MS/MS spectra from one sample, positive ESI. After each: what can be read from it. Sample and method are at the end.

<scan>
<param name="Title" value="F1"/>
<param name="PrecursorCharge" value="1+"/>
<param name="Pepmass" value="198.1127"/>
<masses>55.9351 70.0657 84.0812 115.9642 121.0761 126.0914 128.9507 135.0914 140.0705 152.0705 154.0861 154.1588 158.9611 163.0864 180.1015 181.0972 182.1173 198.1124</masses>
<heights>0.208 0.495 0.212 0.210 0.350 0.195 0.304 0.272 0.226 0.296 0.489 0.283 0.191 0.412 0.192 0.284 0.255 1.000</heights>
<ion>"" "C4H8N+" "C5H10N+" "" "" "C7H12NO+ (loss of C3H4O2)" "" "" "C7H10NO2+ (loss of C3H6O)" "C8H10NO2+ (loss of C2H6O)" "C8H12NO2+ (loss of C2H4O)" "" "" "" "C10H14NO2+ (loss of H2O)" "" "" "C10H16NO3+ precursor"</ion>
</scan>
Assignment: Ion formula C10H16NO3+; adduct and structure open. Estimated probability 0.96. Elutes at 6.0 min.

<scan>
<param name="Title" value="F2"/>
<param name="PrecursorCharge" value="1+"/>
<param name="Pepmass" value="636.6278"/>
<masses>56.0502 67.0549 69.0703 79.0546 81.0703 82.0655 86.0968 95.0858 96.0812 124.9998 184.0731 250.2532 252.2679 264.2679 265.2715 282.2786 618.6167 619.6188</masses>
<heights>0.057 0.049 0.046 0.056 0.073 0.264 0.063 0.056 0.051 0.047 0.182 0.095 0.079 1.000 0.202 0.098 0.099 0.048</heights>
<ion>"C3H6N+" "C5H7+" "C5H9+" "C6H7+" "C6H9+" "C5H8N+" "" "C7H11+" "C6H10N+" "" "" "C17H32N+" "" "" "" "C18H36NO+" "" ""</ion>
</scan>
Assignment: ceramide; Cer 18:1;O2/23:0; C41H81NO3; [M+H]+. Double-bond positions are not determined. Elutes at 5.6 min.

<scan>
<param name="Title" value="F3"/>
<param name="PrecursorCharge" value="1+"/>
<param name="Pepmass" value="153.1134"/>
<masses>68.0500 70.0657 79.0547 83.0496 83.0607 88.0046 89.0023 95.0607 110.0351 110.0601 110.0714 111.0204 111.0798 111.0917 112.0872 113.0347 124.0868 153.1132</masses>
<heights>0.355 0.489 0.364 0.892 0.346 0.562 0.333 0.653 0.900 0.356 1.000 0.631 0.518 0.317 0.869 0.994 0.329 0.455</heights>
<ion>"C4H6N+ (loss of C3H7N3)" "C4H8N+ (loss of C3H5N3)" "" "" "C4H7N2+ (loss of C3H6N2)" "" "" "C5H7N2+ (loss of C2H6N2)" "" "" "C5H8N3+ (loss of C2H5N)" "" "" "C6H11N2+ (loss of CH2N2)" "C5H10N3+ (loss of C2H3N)" "" "C6H10N3+ (loss of CH3N)" "C7H13N4+ precursor"</ion>
</scan>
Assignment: Ion formula C7H13N4+; adduct and structure open. Estimated probability 0.98. Elutes at 5.0 min.

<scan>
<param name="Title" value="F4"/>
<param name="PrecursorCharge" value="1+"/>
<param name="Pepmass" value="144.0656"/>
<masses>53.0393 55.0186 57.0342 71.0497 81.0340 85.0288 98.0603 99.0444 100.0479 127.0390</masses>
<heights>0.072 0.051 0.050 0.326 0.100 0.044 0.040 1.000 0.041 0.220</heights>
<ion>"C4H5+ (loss of C2H5NO3)" "C3H3O+ (loss of C3H7NO2)" "C3H5O+ (loss of C3H5NO2)" "C4H7O+ (loss of C2H3NO2)" "C5H5O+ (loss of CH5NO2)" "C4H5O2+ (loss of C2H5NO)" "" "C5H7O2+ (loss of CH3NO)" "" "C6H7O3+ (loss of NH3)"</ion>
</scan>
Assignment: Ion formula C6H10NO3+; adduct and structure open. Estimated probability 1.00. Elutes at 6.7 min.
Possible structures for C6H6O3 [M+NH4]+ (probability): 3-hydroxy-5-methylfuran-2-carbaldehyde, Cc1cc(O)c(C=O)o1: 0.08 | 2-methyl-5-methylenefuran-3,4-dione, C=C1OC(C)C(=O)C1=O: 0.07 | other: 0.85

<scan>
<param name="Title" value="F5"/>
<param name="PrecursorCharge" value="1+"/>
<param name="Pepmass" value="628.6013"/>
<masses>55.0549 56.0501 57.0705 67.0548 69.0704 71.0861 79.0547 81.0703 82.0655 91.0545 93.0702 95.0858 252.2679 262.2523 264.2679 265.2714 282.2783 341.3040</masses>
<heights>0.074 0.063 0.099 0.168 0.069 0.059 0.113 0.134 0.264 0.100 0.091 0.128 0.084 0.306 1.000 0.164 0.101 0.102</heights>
<ion>"C4H7+" "C3H6N+" "C4H9+" "C5H7+" "C5H9+" "C5H11+" "C6H7+" "C6H9+" "C5H8N+" "C7H7+" "C7H9+" "C7H11+" "" "" "" "" "" ""</ion>
</scan>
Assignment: Level 3: Cer 42:3;O2 | C42H79NO3 | [M+H-H2O]+. Only the total of carbons and double bonds is known. Elutes at 5.0 min.

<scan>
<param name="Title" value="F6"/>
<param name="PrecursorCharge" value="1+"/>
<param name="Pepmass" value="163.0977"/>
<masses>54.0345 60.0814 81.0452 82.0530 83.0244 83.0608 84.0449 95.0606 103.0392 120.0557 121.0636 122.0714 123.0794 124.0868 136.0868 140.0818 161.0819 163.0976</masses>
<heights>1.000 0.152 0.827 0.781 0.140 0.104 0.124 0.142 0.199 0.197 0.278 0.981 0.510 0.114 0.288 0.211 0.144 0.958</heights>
<ion>"C3H4N+" "" "C4H5N2+ (loss of C4H6N2)" "" "" "C4H7N2+ (loss of C4H4N2)" "" "C5H7N2+ (loss of C3H4N2)" "" "C6H6N3+ (loss of C2H5N)" "C6H7N3+•" "C6H8N3+ (loss of C2H3N)" "C6H9N3+•" "C6H10N3+ (loss of C2HN)" "C7H10N3+ (loss of HCN)" "" "" "C8H11N4+ precursor"</ion>
</scan>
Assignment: Ion formula C8H11N4+; adduct and structure open. Estimated probability 1.00. Elutes at 5.4 min.

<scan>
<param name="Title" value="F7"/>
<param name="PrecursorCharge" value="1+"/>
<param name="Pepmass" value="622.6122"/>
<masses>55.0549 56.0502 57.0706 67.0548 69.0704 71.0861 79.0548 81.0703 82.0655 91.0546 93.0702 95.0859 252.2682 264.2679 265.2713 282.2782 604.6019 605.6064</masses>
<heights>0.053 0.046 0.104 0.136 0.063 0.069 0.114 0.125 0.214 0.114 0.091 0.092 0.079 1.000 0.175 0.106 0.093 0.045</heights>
<ion>"C4H7+" "C3H6N+" "C4H9+" "C5H7+" "C5H9+" "C5H11+" "C6H7+" "C6H9+" "C5H8N+" "C7H7+" "C7H9+" "C7H11+" "C17H34N+" "C18H34N+" "" "" "C40H78NO2+ (loss of H2O)" ""</ion>
</scan>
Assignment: Level 3: Cer 18:1;O2/22:0 | C40H79NO3 | [M+H]+. Elutes at 5.5 min.

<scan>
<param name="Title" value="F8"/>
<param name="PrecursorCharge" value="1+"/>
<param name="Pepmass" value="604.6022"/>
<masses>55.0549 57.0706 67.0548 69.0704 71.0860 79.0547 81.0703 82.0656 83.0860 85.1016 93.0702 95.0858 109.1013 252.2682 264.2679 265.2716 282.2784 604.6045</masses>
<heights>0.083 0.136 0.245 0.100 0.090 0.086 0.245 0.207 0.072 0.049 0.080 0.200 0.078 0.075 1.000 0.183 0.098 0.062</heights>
<ion>"C4H7+" "C4H9+" "C5H7+" "C5H9+" "C5H11+" "C6H7+" "C6H9+" "C5H8N+" "C6H11+" "C6H13+" "C7H9+" "C7H11+" "C8H13+" "C17H34N+" "" "" "" "C40H78NO2+ precursor"</ion>
</scan>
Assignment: Level 3: Cer 18:1;O2/22:0 | C40H79NO3 | [M+H-H2O]+. Double-bond positions are not determined. Elutes at 5.5 min.

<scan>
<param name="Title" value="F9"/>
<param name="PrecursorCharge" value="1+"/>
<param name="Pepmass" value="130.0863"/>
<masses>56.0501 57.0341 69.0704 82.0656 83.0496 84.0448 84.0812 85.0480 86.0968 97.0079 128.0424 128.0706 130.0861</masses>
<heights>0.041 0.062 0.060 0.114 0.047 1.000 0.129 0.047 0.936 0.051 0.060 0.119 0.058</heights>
<ion>"C3H6N+ (loss of C3H6O2)" "C3H5O+ (loss of C3H7NO)" "C5H9+ (loss of CH3NO2)" "C5H8N+ (loss of CH4O2)" "C5H7O+ (loss of CH5NO)" "C4H6NO+ (loss of C2H6O)" "C5H10N+ (loss of CH2O2)" "" "C5H12N+ (loss of CO2)" "" "" "" "C6H12NO2+ precursor"</ion>
</scan>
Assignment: Ion formula C6H12NO2+; adduct and structure open. Estimated probability 0.99. Elutes at 6.6 min.

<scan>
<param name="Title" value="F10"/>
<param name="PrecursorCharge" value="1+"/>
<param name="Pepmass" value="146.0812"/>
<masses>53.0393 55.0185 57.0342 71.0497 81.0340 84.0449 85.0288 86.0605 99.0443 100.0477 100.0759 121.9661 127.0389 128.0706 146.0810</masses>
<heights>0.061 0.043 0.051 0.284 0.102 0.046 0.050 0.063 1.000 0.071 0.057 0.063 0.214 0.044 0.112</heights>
<ion>"C4H5+ (loss of C2H7NO3)" "C3H3O+ (loss of C3H9NO2)" "C3H5O+ (loss of C3H7NO2)" "C4H7O+ (loss of C2H5NO2)" "C5H5O+ (loss of CH7NO2)" "C4H6NO+ (loss of C2H6O2)" "C4H5O2+ (loss of C2H7NO)" "C4H8NO+ (loss of C2H4O2)" "C5H7O2+ (loss of CH5NO)" "" "C5H10NO+ (loss of CH2O2)" "" "" "C6H10NO2+ (loss of H2O)" "C6H12NO3+ precursor"</ion>
</scan>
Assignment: Ion formula probably C6H12NO3+. Estimated probability 0.76. Elutes at 6.0 min.

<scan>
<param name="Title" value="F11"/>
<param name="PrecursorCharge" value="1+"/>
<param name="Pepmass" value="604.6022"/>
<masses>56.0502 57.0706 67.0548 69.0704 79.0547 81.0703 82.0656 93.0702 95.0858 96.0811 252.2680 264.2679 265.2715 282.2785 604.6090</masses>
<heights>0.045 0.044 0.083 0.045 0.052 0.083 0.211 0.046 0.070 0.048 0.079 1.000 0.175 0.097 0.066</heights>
<ion>"C3H6N+" "C4H9+" "C5H7+" "C5H9+" "C6H7+" "C6H9+" "C5H8N+" "C7H9+" "C7H11+" "C6H10N+" "C17H34N+" "C18H34N+" "" "C18H36NO+" "C40H78NO2+ precursor"</ion>
</scan>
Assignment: ceramide; Cer 18:1;O2/22:0; C40H79NO3; [M+H-H2O]+. Elutes at 5.1 min.

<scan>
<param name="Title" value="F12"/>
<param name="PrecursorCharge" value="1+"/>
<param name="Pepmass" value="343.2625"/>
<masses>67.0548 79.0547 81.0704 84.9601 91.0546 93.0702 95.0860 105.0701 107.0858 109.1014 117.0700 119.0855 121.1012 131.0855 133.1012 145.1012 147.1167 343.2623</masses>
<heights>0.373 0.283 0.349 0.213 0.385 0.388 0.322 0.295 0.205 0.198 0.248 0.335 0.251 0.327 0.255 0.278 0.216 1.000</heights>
<ion>"C5H7+" "C6H7+" "C6H9+" "" "C7H7+" "C7H9+" "C7H11+" "C8H9+" "C8H11+" "C8H13+" "C9H9+" "C9H11+" "C9H13+" "C10H11+" "C10H13+" "C11H13+" "C11H15+" "C23H35O2+ precursor"</ion>
</scan>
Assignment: Ion formula C23H35O2+; adduct and structure open. Class: Fatty Acyls. Estimated probability 1.00. Elutes at 6.3 min.

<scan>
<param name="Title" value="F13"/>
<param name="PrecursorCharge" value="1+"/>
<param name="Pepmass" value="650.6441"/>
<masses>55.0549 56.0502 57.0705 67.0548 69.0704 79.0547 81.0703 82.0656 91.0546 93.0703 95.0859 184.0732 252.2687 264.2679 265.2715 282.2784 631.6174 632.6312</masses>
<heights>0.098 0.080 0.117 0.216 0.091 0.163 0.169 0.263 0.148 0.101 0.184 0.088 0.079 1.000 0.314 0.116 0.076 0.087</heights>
<ion>"C4H7+" "C3H6N+" "C4H9+" "C5H7+" "C5H9+" "C6H7+" "C6H9+" "C5H8N+" "C7H7+" "C7H9+" "C7H11+" "" "C17H34N+" "C18H34N+" "" "C18H36NO+" "" ""</ion>
</scan>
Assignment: Fragments are those of a ceramide. Mass fits Cer 18:1;O2/24:0, C42H83NO3, as [M+H]+. Double-bond positions are not determined. Elutes at 5.0 min.

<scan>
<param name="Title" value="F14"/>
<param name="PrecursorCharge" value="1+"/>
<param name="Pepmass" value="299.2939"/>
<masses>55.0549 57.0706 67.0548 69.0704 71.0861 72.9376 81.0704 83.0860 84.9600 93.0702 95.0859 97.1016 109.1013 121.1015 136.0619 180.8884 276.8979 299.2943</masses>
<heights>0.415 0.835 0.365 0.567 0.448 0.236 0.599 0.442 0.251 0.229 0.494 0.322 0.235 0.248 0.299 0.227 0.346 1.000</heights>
<ion>"C4H7+" "C4H9+" "C5H7+" "C5H9+" "C5H11+" "" "C6H9+" "C6H11+" "" "C7H9+" "C7H11+" "C7H13+" "C8H13+" "C9H13+" "" "" "" "C19H39O2+ precursor"</ion>
</scan>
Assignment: Likely formula C19H38O2 ([M+H]+, ion C19H39O2+). Class: Fatty Acyls. Estimated probability 0.93. Elutes at 6.8 min.

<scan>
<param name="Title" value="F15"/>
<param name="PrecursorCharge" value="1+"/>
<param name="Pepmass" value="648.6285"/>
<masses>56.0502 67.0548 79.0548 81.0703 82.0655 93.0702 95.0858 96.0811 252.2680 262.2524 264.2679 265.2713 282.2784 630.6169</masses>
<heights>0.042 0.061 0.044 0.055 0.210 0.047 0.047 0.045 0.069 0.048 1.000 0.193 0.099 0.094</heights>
<ion>"C3H6N+" "C5H7+" "C6H7+" "C6H9+" "C5H8N+" "C7H9+" "C7H11+" "C6H10N+" "C17H34N+" "C18H32N+" "" "" "" "C42H80NO2+ (loss of H2O)"</ion>
</scan>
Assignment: Cer 18:1;O2/24:1, C42H81NO3, [M+H]+; ceramide by its class-specific fragments. Elutes at 5.2 min.

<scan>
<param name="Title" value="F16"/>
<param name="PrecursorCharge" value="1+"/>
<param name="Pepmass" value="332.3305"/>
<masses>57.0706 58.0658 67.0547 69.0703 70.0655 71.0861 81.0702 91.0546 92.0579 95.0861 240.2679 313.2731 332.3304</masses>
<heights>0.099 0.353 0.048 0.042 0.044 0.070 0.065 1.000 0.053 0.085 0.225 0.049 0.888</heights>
<ion>"C4H9+" "C3H8N+" "C5H7+" "C5H9+" "C4H8N+" "C5H11+" "C6H9+" "C7H7+" "" "C7H11+" "" "" "C23H42N+ precursor"</ion>
</scan>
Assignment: [M]+ of C23H42N: Benzyl-dimethyl-tetradecylammonium, CCCCCCCCCCCCCC[N+](C)(C)Cc1ccccc1, or an isomer much like it. Class: Benzene and substituted derivatives. Estimated probability 0.94. Elutes at 5.6 min.
Possible structures for C23H42N [M]+ (probability): Benzyl-dimethyl-tetradecylammonium, CCCCCCCCCCCCCC[N+](C)(C)Cc1ccccc1: 0.47 | other: 0.53

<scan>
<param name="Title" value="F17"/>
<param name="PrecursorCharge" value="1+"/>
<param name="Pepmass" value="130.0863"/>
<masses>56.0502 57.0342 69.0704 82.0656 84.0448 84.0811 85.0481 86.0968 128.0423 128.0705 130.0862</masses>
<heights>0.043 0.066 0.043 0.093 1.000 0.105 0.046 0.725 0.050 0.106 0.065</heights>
<ion>"C3H6N+ (loss of C3H6O2)" "C3H5O+ (loss of C3H7NO)" "C5H9+ (loss of CH3NO2)" "C5H8N+ (loss of CH4O2)" "C4H6NO+ (loss of C2H6O)" "C5H10N+ (loss of CH2O2)" "" "C5H12N+ (loss of CO2)" "" "" "C6H12NO2+ precursor"</ion>
</scan>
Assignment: Ion formula C6H12NO2+; adduct and structure open. Estimated probability 0.99. Elutes at 6.1 min.

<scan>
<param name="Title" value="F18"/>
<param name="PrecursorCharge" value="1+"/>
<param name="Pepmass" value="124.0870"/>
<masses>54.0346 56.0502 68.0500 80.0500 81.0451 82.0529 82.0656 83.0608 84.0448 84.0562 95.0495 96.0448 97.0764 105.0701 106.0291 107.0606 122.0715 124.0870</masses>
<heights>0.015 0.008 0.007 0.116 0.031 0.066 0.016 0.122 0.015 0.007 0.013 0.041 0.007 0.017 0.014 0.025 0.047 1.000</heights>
<ion>"C3H4N+ (loss of C3H6N2)" "C3H6N+ (loss of C3H4N2)" "C4H6N+ (loss of C2H4N2)" "C5H6N+ (loss of CH4N2)" "C4H5N2+ (loss of C2H5N)" "" "C5H8N+ (loss of CH2N2)" "C4H7N2+ (loss of C2H3N)" "" "C3H6N3+ (loss of C3H4)" "" "" "C5H9N2+ (loss of HCN)" "" "" "C6H7N2+ (loss of NH3)" "" "C6H10N3+ precursor"</ion>
</scan>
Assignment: Ion formula C6H10N3+; adduct and structure open. Class: Diazines. Estimated probability 1.00. Elutes at 5.1 min.

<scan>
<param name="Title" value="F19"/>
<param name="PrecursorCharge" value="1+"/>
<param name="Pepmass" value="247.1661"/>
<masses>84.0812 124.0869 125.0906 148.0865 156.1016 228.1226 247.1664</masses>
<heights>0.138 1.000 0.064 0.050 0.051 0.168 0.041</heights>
<ion>"C5H10N+" "C6H10N3+" "" "C8H10N3+ (loss of C4H9N3)" "" "" "C12H19N6+ precursor"</ion>
</scan>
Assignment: Ion formula C12H19N6+; adduct and structure open. Estimated probability 0.99. Elutes at 5.5 min.

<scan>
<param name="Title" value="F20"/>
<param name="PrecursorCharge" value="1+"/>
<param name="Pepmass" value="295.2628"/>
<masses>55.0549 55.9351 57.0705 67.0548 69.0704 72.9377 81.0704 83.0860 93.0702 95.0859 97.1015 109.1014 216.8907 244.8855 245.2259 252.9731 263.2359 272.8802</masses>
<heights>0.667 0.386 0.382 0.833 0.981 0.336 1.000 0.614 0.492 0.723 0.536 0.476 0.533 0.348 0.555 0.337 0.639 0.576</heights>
<ion>"C4H7+" "" "C4H9+" "C5H7+" "C5H9+" "" "C6H9+" "C6H11+" "C7H9+" "C7H11+" "C7H13+" "C8H13+" "" "" "C18H29+ (loss of CH6O2)" "" "" ""</ion>
</scan>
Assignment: Ion formula C19H35O2+; adduct and structure open. Estimated probability 1.00. Elutes at 6.6 min.

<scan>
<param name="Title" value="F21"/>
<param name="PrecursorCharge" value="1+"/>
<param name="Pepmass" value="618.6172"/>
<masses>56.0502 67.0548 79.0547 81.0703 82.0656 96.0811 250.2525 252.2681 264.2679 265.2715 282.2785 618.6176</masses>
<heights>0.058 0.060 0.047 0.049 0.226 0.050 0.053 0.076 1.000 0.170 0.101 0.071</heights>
<ion>"C3H6N+" "C5H7+" "C6H7+" "C6H9+" "C5H8N+" "C6H10N+" "C17H32N+" "C17H34N+" "C18H34N+" "" "C18H36NO+" "C41H80NO2+ precursor"</ion>
</scan>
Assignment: Head-group and chain ions give ceramide: Cer 18:1;O2/23:0, C41H81NO3, [M+H-H2O]+. Double-bond positions are not determined. Elutes at 5.4 min.

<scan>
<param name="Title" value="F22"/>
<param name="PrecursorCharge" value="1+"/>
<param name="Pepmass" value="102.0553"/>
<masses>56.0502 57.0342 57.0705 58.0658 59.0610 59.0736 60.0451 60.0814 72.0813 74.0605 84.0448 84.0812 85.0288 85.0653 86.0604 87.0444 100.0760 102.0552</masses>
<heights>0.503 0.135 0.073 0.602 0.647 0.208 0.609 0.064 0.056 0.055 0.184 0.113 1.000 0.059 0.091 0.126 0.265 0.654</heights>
<ion>"C3H6N+ (loss of CH2O2)" "C3H5O+ (loss of CH3NO)" "" "C3H8N+ (loss of CO2)" "" "" "C2H6NO+ (loss of C2H2O)" "" "" "C3H8NO+ (loss of CO)" "C4H6NO+ (loss of H2O)" "" "C4H5O2+ (loss of NH3)" "" "" "" "" "C4H8NO2+ precursor"</ion>
</scan>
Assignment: Ion formula C4H8NO2+; adduct and structure open. Estimated probability 1.00. Elutes at 5.6 min.

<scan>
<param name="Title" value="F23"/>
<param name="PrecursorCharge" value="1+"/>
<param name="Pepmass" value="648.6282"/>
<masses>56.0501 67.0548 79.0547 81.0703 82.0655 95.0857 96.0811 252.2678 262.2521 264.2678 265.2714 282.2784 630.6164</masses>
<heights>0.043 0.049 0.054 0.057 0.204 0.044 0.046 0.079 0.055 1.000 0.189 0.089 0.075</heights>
<ion>"C3H6N+" "C5H7+" "C6H7+" "C6H9+" "C5H8N+" "C7H11+" "C6H10N+" "" "" "" "" "" ""</ion>
</scan>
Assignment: Level 3: Cer 18:1;O2/24:1 | C42H81NO3 | [M+H]+. Double-bond positions are not determined. Elutes at 5.5 min.

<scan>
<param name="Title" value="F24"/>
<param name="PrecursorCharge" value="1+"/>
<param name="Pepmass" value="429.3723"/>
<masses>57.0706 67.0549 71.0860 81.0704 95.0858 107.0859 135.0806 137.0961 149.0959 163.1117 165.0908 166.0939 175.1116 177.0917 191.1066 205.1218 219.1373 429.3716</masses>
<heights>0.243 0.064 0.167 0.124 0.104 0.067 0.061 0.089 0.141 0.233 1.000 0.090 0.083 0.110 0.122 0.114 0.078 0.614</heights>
<ion>"C4H9+" "C5H7+" "C5H11+" "C6H9+" "C7H11+" "C8H11+" "C9H11O+" "C9H13O+" "C10H13O+" "C11H15O+" "C10H13O2+" "" "C12H15O+" "C11H13O2+" "C12H15O2+" "C13H17O2+" "" "C29H49O2+ precursor"</ion>
</scan>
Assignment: Ion formula C29H49O2+; adduct and structure open. Class: Prenol lipids. Estimated probability 0.99. Elutes at 5.1 min.
Possible structures (probability): Cc1c(C)c2c(c(C)c1O)C=CC(C)(CCCC(C)CCCC(C)CCCC(C)C)O2 as [M+H]+: 0.12 | Tocopherylquinone, CC1=C(C)C(=O)C(CCC(C)(O)CCCC(C)CCCC(C)CCCC(C)C)=C(C)C1=O as [M+H-H2O]+: 0.09 | Cc1c(C)c2c(c(C)c1O)CCC(C)(CCCC(C)CCCC(C)CCCC(C)(C)O)O2 as [M+H-H2O]+: 0.04 | 13-hydroxy-alpha-tocopherol, Cc1c(C)c2c(c(C)c1O)CCC(C)(CCCC(C)CCCC(C)CCCC(C)CO)O2 as [M+H-H2O]+: 0.03 | other: 0.72

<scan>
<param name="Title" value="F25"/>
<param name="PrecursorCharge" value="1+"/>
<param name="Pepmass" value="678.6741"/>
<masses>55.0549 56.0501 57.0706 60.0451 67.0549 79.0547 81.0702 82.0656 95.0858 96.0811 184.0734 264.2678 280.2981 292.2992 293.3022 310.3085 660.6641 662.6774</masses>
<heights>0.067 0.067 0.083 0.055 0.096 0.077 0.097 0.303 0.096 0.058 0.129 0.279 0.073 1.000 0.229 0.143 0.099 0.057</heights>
<ion>"C4H7+" "C3H6N+" "C4H9+" "C2H6NO+" "C5H7+" "C6H7+" "C6H9+" "C5H8N+" "C7H11+" "C6H10N+" "" "" "" "C20H38N+" "" "" "C44H86NO2+ (loss of H2O)" ""</ion>
</scan>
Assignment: Likely formula C44H87NO3 ([M+H]+, ion C44H88NO3+). Estimated probability 0.97. Elutes at 5.4 min.

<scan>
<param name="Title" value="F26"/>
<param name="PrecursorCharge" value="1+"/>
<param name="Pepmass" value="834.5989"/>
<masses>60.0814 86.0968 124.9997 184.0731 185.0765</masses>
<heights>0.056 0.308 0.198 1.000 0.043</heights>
<ion>"C3H10N+" "C5H12N+" "C2H6O4P+" "C5H15NO4P+" ""</ion>
</scan>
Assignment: Lipid PC 40:6 (C48H84NO8P, [M+H]+); chains and positions are not fixed. Estimated probability 0.99. Elutes at 5.5 min.

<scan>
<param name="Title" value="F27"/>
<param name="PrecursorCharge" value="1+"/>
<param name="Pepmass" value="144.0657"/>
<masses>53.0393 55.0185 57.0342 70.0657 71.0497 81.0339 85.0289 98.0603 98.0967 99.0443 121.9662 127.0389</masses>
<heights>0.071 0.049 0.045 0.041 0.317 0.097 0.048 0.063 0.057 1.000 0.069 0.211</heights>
<ion>"C4H5+ (loss of C2H5NO3)" "C3H3O+ (loss of C3H7NO2)" "C3H5O+ (loss of C3H5NO2)" "" "C4H7O+ (loss of C2H3NO2)" "C5H5O+ (loss of CH5NO2)" "C4H5O2+ (loss of C2H5NO)" "" "" "C5H7O2+ (loss of CH3NO)" "" "C6H7O3+ (loss of NH3)"</ion>
</scan>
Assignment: Ion formula C6H10NO3+; adduct and structure open. Estimated probability 1.00. Elutes at 5.9 min.

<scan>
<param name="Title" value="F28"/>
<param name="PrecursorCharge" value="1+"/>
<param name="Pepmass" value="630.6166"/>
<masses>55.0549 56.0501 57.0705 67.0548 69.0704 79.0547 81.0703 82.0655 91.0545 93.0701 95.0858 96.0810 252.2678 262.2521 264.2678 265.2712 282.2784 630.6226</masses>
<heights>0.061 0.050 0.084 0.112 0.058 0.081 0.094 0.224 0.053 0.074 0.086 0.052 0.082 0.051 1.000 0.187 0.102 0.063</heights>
<ion>"C4H7+" "C3H6N+" "C4H9+" "C5H7+" "C5H9+" "C6H7+" "C6H9+" "C5H8N+" "C7H7+" "C7H9+" "C7H11+" "C6H10N+" "" "" "" "" "C18H36NO+" "C42H80NO2+ precursor"</ion>
</scan>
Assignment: Fragments are those of a ceramide. Mass fits Cer 18:1;O2/24:1, C42H81NO3, as [M+H-H2O]+. Double-bond positions are not determined. Elutes at 5.6 min.

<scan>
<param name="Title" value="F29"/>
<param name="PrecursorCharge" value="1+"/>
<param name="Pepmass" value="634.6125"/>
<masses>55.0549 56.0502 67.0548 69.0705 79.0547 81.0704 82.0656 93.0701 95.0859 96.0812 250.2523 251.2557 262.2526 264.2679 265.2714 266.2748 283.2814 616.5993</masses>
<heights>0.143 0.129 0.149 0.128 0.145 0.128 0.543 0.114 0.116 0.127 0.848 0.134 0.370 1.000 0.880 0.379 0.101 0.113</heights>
<ion>"C4H7+" "C3H6N+" "C5H7+" "C5H9+" "C6H7+" "C6H9+" "C5H8N+" "C7H9+" "C7H11+" "C6H10N+" "C17H32N+" "" "C18H32N+" "C18H34N+" "" "" "" ""</ion>
</scan>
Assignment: Level 3: Cer 41:2;O2 | C41H79NO3 | [M+H]+. Elutes at 5.2 min.

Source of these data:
Species: Mus musculus
Instrument: Q Exactive Plus
Preparation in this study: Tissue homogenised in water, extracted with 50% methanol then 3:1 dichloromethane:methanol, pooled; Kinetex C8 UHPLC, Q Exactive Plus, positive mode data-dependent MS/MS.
Sample: method: C8 column, positive mode, Q Exactive Plus; material: liver; health: acute Chagas disease; time: 17 days after infection; strain: C3H/HeJ; treatment: infected, vehicle (water)
Study: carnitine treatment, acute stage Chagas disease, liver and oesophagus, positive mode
